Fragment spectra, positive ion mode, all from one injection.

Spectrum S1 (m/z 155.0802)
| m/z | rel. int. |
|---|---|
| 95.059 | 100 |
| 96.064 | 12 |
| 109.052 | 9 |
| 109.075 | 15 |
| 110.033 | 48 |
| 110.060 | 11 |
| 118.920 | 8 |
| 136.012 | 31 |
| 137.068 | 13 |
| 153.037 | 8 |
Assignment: Likely formula C7H10N2O2 ([M+H]+, ion C7H11N2O2+). Estimated probability 0.98. RT = 18 s.
Annotated peaks: m/z 95.059 C5H7N2+ (loss of C2H4O2); m/z 109.075 C6H9N2+ (loss of CH2O2); m/z 110.060 C6H8NO+ (loss of CH3NO); m/z 137.068 C7H9N2O+ (loss of H2O)

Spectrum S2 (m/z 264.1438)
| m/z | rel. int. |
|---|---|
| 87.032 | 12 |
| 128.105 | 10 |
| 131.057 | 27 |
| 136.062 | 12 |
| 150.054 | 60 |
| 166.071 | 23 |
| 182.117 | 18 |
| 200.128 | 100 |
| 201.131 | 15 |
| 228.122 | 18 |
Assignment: Likely formula C11H21NO6 ([M+H]+, ion C11H22NO6+). Class: Carboxylic acids and derivatives. Estimated probability 0.96. RT = 23 s.
Annotated peaks: m/z 128.105 C7H14NO+; m/z 150.054 C8H8NO2+; m/z 182.117 C10H16NO2+ (loss of CH6O4); m/z 200.128 C10H18NO3+ (loss of CH2O2 + H2O); m/z 228.122 C11H18NO4+ (loss of 2 H2O)
Ranked candidates for C11H21NO6 [M+H]+: CC(C)CC(NCC(=O)C(O)C(O)CO)C(=O)O (0.12); CC(C)CC(NCC1(O)OCC(O)C1O)C(=O)O (in silico) (0.11); none of these (0.77)

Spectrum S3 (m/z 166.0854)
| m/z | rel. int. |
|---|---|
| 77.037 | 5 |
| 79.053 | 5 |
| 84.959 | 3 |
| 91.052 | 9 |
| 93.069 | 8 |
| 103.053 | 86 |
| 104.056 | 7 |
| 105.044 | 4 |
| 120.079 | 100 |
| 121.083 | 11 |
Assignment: Putatively Phenylalanine (C9H11NO2, [M+H]+): NC(Cc1ccccc1)C(=O)O. (Carboxylic acids and derivatives). RT = 30 s.
Annotated peaks: m/z 79.053 C6H7+ (loss of C3H5NO2); m/z 91.052 C7H7+ benzyl/tropylium; m/z 93.069 C7H9+ (loss of C2H3NO2); m/z 103.053 C8H7+ (loss of CH5NO2); m/z 120.079 C8H10N+ phenylalanine immonium

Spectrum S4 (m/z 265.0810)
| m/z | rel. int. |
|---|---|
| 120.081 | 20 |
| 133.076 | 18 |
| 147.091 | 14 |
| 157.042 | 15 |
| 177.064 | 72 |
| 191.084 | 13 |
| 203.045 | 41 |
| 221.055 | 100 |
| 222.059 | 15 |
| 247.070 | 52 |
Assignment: Likely formula C12H12N2O5 ([M+H]+, ion C12H13N2O5+). Class: Diazanaphthalenes. Estimated probability 0.99. RT = 144 s.
Annotated peaks: m/z 120.081 C8H10N+; m/z 133.076 C8H9N2+; m/z 147.091 C9H11N2+; m/z 177.064 C9H9N2O2+ (loss of C3H4O3); m/z 203.045 C10H7N2O3+ (loss of C2H6O2); m/z 221.055 C10H9N2O4+ (loss of C2H4O); m/z 247.070 C12H11N2O4+ (loss of H2O)
Ranked candidates for C12H12N2O5 [M+H]+: temodox, Cc1c(C(=O)OCCO)[n+]([O-])c2ccccc2[n+]1[O-] (0.45); none of these (0.55)

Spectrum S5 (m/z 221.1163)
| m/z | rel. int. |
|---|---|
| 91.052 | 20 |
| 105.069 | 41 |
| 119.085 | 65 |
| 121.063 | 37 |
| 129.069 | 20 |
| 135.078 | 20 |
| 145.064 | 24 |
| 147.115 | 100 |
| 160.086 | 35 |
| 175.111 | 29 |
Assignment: Ion formula C13H17O3+; adduct and structure open. Estimated probability 1.00. RT = 176 s.
Annotated peaks: m/z 91.052 C7H7+; m/z 105.069 C8H9+; m/z 119.085 C9H11+; m/z 121.063 C8H9O+; m/z 129.069 C10H9+ (loss of C3H8O3); m/z 135.078 C9H11O+ (loss of C4H6O2); m/z 145.064 C10H9O+ (loss of C3H8O2); m/z 147.115 C11H15+ (loss of C2H2O3); m/z 175.111 C12H15O+ (loss of CH2O2)

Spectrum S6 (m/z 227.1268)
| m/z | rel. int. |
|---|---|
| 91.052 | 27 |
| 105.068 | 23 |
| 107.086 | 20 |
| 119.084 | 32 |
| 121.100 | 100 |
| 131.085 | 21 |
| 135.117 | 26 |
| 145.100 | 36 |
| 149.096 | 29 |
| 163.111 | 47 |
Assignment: Likely formula C12H18O4 ([M+H]+, ion C12H19O4+). Estimated probability 0.93. RT = 183 s.
Annotated peaks: m/z 91.052 C7H7+; m/z 105.068 C8H9+; m/z 107.086 C8H11+; m/z 119.084 C9H11+; m/z 121.100 C9H13+; m/z 131.085 C10H11+ (loss of C2H8O4); m/z 145.100 C11H13+ (loss of CH6O4); m/z 149.096 C10H13O+ (loss of C2H6O3); m/z 163.111 C11H15O+ (loss of CH2O2 + H2O)
Ranked candidates for C12H18O4 [M+H]+: 12-hydroxyjasmonic acid, O=C(O)CC1CCC(=O)C1CC=CCCO (0.16); 5-[4-(5-oxooxolan-2-yl)butyl]oxolan-2-one, O=C1CCC(CCCCC2CCC(=O)O2)O1 (0.10); 3-(2-oxo-1-oxaspiro[4.5]decan-4-yl)propanoic acid, O=C(O)CCC1CC(=O)OC12CCCCC2 (0.03); none of these (0.71)

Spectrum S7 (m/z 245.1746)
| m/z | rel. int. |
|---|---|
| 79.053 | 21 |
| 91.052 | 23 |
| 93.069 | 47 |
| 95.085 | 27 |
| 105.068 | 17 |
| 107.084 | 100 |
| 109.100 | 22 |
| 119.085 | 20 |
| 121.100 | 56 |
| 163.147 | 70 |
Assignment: Likely formula C13H24O4 ([M+H]+, ion C13H25O4+). Class: Prenol lipids. Estimated probability 0.94. RT = 193 s.
Annotated peaks: m/z 79.053 C6H7+; m/z 93.069 C7H9+; m/z 95.085 C7H11+; m/z 105.068 C8H9+; m/z 107.084 C8H11+; m/z 109.100 C8H13+; m/z 119.085 C9H11+; m/z 121.100 C9H13+; m/z 163.147 C12H19+ (loss of CH6O4)

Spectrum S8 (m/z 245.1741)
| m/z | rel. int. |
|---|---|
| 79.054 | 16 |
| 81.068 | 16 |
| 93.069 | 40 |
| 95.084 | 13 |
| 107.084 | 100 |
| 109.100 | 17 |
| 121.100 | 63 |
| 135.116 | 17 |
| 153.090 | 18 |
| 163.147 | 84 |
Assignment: Likely formula C13H24O4 ([M+H]+, ion C13H25O4+). Class: Prenol lipids. Estimated probability 0.95. RT = 197 s.
Annotated peaks: m/z 79.054 C6H7+; m/z 81.068 C6H9+; m/z 93.069 C7H9+; m/z 95.084 C7H11+; m/z 107.084 C8H11+; m/z 109.100 C8H13+; m/z 121.100 C9H13+; m/z 135.116 C10H15+; m/z 163.147 C12H19+ (loss of CH6O4)

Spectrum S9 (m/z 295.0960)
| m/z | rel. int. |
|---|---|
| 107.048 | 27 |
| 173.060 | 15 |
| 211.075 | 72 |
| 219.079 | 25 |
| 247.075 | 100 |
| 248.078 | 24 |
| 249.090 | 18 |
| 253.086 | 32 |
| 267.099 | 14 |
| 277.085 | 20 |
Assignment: Ion formula C18H15O4+; adduct and structure open. Estimated probability 0.99. RT = 209 s.
Annotated peaks: m/z 107.048 C7H7O+; m/z 173.060 C11H9O2+; m/z 211.075 C14H11O2+ (loss of C4H4O2); m/z 219.079 C16H11O+ (loss of C2H4O3); m/z 247.075 C17H11O2+ (loss of CH4O2); m/z 249.090 C17H13O2+ (loss of CH2O2); m/z 253.086 C16H13O3+ (loss of C2H2O); m/z 267.099 C17H15O3+ (loss of CO); m/z 277.085 C18H13O3+ (loss of H2O)

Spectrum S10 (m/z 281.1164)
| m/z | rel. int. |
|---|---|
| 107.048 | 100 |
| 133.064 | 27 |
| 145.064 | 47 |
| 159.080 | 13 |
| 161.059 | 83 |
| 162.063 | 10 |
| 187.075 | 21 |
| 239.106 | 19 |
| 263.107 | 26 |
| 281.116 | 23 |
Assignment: Ion formula C18H17O3+; adduct and structure open. Estimated probability 1.00. RT = 215 s.
Annotated peaks: m/z 107.048 C7H7O+; m/z 133.064 C9H9O+; m/z 145.064 C10H9O+; m/z 159.080 C11H11O+; m/z 161.059 C10H9O2+; m/z 187.075 C12H11O2+ (loss of C6H6O); m/z 239.106 C16H15O2+ (loss of C2H2O); m/z 263.107 C18H15O2+ (loss of H2O); m/z 281.116 C18H17O3+ precursor

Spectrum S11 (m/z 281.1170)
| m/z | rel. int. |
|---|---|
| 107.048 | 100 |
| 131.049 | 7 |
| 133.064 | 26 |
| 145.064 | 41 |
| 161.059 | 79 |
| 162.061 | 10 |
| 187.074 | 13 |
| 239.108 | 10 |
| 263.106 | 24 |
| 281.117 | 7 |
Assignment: Ion formula C18H17O3+; adduct and structure open. Estimated probability 1.00. RT = 215 s.
Annotated peaks: m/z 107.048 C7H7O+; m/z 131.049 C9H7O+; m/z 133.064 C9H9O+; m/z 145.064 C10H9O+; m/z 161.059 C10H9O2+; m/z 187.074 C12H11O2+ (loss of C6H6O); m/z 263.106 C18H15O2+ (loss of H2O); m/z 281.117 C18H17O3+ precursor

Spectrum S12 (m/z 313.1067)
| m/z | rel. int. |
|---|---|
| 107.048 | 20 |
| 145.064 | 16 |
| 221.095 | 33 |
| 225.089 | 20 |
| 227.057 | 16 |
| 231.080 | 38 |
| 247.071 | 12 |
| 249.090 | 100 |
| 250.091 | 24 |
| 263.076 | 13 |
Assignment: Likely formula C18H16O5 ([M+H]+, ion C18H17O5+). Estimated probability 0.90. RT = 218 s.
Annotated peaks: m/z 107.048 C7H7O+; m/z 145.064 C10H9O+; m/z 221.095 C16H13O+ (loss of C2H4O4); m/z 225.089 C15H13O2+ (loss of C3H4O3); m/z 231.080 C17H11O+ (loss of CH6O4); m/z 247.071 C17H11O2+ (loss of CH6O3); m/z 249.090 C17H13O2+ (loss of CH2O2 + H2O)

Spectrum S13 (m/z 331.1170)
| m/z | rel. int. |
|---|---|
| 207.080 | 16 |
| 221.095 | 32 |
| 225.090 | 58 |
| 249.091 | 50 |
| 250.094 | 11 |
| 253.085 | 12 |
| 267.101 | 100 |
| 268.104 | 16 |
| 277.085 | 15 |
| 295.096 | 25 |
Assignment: Likely formula C18H18O6 ([M+H]+, ion C18H19O6+). Estimated probability 1.00. RT = 222 s.
Annotated peaks: m/z 207.080 C15H11O+; m/z 221.095 C16H13O+; m/z 225.090 C15H13O2+; m/z 249.091 C17H13O2+ (loss of CH6O4); m/z 253.085 C16H13O3+ (loss of C2H6O3); m/z 267.101 C17H15O3+ (loss of CH2O2 + H2O); m/z 277.085 C18H13O3+ (loss of 3 H2O); m/z 295.096 C18H15O4+ (loss of 2 H2O)

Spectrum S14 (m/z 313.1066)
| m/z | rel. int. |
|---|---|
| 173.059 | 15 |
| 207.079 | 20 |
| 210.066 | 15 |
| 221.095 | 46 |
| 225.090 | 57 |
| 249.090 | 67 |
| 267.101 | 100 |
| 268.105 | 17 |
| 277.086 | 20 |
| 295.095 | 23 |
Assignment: Likely formula C18H16O5 ([M+H]+, ion C18H17O5+). Estimated probability 0.90. RT = 224 s.
Annotated peaks: m/z 173.059 C11H9O2+; m/z 207.079 C15H11O+; m/z 221.095 C16H13O+ (loss of C2H4O4); m/z 225.090 C15H13O2+ (loss of C3H4O3); m/z 249.090 C17H13O2+ (loss of CH2O2 + H2O); m/z 267.101 C17H15O3+ (loss of CH2O2); m/z 277.086 C18H13O3+ (loss of 2 H2O); m/z 295.095 C18H15O4+ (loss of H2O)

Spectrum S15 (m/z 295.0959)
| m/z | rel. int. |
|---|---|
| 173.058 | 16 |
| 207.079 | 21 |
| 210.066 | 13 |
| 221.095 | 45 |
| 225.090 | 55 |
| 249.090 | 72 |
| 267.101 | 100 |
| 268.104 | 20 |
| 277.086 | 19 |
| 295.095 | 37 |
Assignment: Ion formula C18H15O4+; adduct and structure open. Estimated probability 1.00. RT = 224 s.
Annotated peaks: m/z 173.058 C11H9O2+; m/z 207.079 C15H11O+ (loss of C3H4O3); m/z 221.095 C16H13O+ (loss of C2H2O3); m/z 225.090 C15H13O2+ (loss of C3H2O2); m/z 249.090 C17H13O2+ (loss of CH2O2); m/z 267.101 C17H15O3+ (loss of CO); m/z 277.086 C18H13O3+ (loss of H2O); m/z 295.095 C18H15O4+ precursor

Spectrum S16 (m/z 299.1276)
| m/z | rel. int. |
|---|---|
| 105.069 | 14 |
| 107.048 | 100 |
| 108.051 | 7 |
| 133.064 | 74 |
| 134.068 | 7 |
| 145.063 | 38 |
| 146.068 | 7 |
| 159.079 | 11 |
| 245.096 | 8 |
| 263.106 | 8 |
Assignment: Tentative: Enterolactone (C18H18O4, [M+H]+), O=C1OCC(Cc2cccc(O)c2)C1Cc1cccc(O)c1, or a close isomer. Compound class: Furanoid lignans. RT = 269 s.
Annotated peaks: m/z 105.069 C8H9+; m/z 107.048 C7H7O+; m/z 133.064 C9H9O+; m/z 145.063 C10H9O+; m/z 159.079 C11H11O+; m/z 245.096 C18H13O+ (loss of 3 H2O)

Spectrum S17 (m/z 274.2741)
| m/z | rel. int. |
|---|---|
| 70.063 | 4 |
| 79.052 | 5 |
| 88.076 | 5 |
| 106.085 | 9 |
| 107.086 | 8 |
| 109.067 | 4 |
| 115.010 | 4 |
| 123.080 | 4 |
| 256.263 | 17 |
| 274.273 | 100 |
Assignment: Ion formula C16H36NO2+; adduct and structure open. Class: Fatty Acyls. Estimated probability 1.00. RT = 314 s.
Annotated peaks: m/z 256.263 C16H34NO+ (loss of H2O); m/z 274.273 C16H36NO2+ precursor

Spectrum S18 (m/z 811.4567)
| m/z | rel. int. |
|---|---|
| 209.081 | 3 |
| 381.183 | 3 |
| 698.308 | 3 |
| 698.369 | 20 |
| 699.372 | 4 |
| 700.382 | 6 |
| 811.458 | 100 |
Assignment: No annotation. RT = 330 s

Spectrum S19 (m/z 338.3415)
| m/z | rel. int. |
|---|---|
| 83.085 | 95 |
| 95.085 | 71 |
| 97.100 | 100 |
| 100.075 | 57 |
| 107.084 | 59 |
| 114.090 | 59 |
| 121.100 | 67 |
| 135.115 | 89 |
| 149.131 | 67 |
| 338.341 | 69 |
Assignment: Ion formula C22H44NO+; adduct and structure open. Class: Fatty Acyls. Estimated probability 1.00. RT = 548 s.
Annotated peaks: m/z 83.085 C6H11+; m/z 95.085 C7H11+; m/z 97.100 C7H13+; m/z 100.075 C5H10NO+; m/z 107.084 C8H11+; m/z 114.090 C6H12NO+; m/z 121.100 C9H13+; m/z 135.115 C10H15+; m/z 149.131 C11H17+; m/z 338.341 C22H44NO+ precursor

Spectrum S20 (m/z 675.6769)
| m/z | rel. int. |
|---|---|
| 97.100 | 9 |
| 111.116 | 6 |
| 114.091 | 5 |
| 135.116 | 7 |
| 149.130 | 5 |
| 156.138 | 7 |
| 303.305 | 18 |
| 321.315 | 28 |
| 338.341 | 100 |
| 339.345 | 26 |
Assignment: Ion formula C44H87N2O2+; adduct and structure open. Class: Fatty Acyls. Estimated probability 0.99. RT = 549 s.
Annotated peaks: m/z 97.100 C7H13+; m/z 111.116 C8H15+; m/z 114.091 C6H12NO+; m/z 135.116 C10H15+; m/z 149.130 C11H17+; m/z 156.138 C9H18NO+; m/z 303.305 C22H39+; m/z 321.315 C22H41O+; m/z 338.341 C22H44NO+

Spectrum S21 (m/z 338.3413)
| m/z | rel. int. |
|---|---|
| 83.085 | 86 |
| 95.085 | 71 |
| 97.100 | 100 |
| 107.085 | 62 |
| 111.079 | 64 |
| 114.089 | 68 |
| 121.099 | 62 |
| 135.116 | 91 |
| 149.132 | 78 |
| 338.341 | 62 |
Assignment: [M+H]+ of FA 22:1 amide, C22H43NO; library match, given at the level the spectrum supports. The chain is known only by its carbons and double bonds. Class: fatty acid amide. RT = 579 s.
Annotated peaks: m/z 83.085 C6H11+; m/z 95.085 C7H11+; m/z 97.100 C7H13+; m/z 107.085 C8H11+; m/z 111.079 C7H11O+; m/z 114.089 C6H12NO+; m/z 121.099 C9H13+; m/z 135.116 C10H15+; m/z 149.132 C11H17+; m/z 338.341 C22H44NO+ precursor

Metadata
Sample origin: Ceratotherium simum simum
Acquired on: maXis
Preparation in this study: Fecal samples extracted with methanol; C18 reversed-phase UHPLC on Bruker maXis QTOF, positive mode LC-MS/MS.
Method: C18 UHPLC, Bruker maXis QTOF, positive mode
Extract: methanol
Material: feces
Title: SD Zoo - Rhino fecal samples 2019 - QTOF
